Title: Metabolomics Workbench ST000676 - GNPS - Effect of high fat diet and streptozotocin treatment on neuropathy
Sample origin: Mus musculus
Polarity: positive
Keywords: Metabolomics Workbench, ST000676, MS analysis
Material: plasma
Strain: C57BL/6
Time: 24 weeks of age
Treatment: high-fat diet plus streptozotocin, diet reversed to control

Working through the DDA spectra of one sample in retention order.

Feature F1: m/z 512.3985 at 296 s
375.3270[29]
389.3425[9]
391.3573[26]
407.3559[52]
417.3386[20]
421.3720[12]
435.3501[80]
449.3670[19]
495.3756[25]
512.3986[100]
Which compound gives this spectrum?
Composition C29H54NO6+; not identified further.
Peak formulas, by exact mass: 375.3270: C25H43O2+ (loss of C4H11NO4); 389.3425: C26H45O2+ (loss of C3H9NO4); 391.3573: C26H47O2+ (loss of C3H7NO4); 417.3386: C27H45O3+ (loss of C2H9NO3); 435.3501: C27H47O4+ (loss of C2H7NO2); 512.3986: C29H54NO6+ precursor

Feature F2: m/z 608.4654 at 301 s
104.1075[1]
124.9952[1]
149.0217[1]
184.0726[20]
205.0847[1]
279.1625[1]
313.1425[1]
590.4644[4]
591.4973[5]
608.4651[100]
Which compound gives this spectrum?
Fragments are those of a lysophosphatidylcholine. Mass fits LPC 24:0, C32H66NO7P, as [M+H]+. Branching and the place of the chain on the backbone are not determined.
Peak formulas, by exact mass: 149.0217: C8H5O3+; 184.0726: C5H15NO4P+; 205.0847: C12H13O3+; 608.4651: C32H67NO7P+ precursor

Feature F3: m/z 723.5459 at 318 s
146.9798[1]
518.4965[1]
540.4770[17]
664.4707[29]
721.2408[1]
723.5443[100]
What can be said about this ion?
C39H77N2NaO6P+; most likely C39H77N2O6P as [M+Na]+. No structure assigned.
Peak formulas, by exact mass: 664.4707: C36H68NNaO6P+ (loss of C3H9N); 723.5443: C39H77N2NaO6P+ precursor
